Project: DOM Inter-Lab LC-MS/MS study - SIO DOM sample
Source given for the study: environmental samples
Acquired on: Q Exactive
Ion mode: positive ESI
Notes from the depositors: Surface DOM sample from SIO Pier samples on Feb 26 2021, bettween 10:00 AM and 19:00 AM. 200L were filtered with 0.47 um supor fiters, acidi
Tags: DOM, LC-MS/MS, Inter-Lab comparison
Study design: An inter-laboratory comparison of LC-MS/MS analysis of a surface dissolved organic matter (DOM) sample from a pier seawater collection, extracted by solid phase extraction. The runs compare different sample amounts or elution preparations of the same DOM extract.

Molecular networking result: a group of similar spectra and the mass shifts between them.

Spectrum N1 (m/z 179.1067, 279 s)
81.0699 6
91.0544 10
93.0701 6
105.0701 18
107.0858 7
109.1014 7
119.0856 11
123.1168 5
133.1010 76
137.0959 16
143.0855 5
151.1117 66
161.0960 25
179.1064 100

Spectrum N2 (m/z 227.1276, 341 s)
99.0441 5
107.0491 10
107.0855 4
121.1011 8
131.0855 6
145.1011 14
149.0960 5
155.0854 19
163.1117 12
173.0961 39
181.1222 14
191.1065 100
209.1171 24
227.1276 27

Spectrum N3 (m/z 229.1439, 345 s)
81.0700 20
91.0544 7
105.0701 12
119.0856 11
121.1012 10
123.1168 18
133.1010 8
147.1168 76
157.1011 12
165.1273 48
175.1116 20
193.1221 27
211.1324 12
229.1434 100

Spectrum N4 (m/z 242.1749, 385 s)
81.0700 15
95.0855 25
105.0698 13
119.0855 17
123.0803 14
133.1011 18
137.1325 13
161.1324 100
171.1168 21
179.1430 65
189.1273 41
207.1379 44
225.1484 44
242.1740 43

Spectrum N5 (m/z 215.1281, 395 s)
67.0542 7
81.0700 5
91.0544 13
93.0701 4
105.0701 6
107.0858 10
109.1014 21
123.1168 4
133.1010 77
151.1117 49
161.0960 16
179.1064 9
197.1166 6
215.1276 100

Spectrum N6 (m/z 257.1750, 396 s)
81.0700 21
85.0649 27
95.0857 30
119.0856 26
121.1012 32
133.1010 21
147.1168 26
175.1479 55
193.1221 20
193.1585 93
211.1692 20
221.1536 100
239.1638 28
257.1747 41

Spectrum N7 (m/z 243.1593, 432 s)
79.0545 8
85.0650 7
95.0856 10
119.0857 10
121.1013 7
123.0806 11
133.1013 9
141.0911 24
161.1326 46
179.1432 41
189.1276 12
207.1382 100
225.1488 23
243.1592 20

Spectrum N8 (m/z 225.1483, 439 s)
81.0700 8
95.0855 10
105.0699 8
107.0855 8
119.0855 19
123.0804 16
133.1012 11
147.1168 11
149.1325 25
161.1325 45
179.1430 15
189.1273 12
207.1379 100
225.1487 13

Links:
N3 vs N5: delta m/z 14.0158, +CH2
N7 vs N3: delta m/z 14.0154, +CH2
N6 vs N3: delta m/z 28.0311, +C2H4
N5 vs N1: delta m/z 36.0214, +H4O2
N7 vs N8: delta m/z 18.0109, +H2O
N7 vs N2: delta m/z 16.0317, +CH4
N7 vs N4: delta m/z 0.9844, +O -HN

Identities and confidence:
N3: Tentative: FA 12:2;O2 (C12H20O4, [M+H]+). (fatty acid)
N5: Ion formula C11H19O4+; adduct and structure open.
N7: Ion C13H23O4+, likely [M+H]+ of C13H22O4; structure open.
N6: Ion formula C14H25O4+; adduct and structure open. Class: Fatty Acyls.
N1: Ion formula C11H15O2+; adduct and structure open. May be an in-source fragment.
N8: Fragments: 207.1379 C13H19O2+, 161.1325 C12H17+, 149.1325 C11H17+, 119.0855 C9H11+. Ion formula C13H21O3+; adduct and structure open.
N2: Ion formula C12H19O4+; adduct and structure open.
N4: Ion formula C13H24NO3+; adduct and structure open.
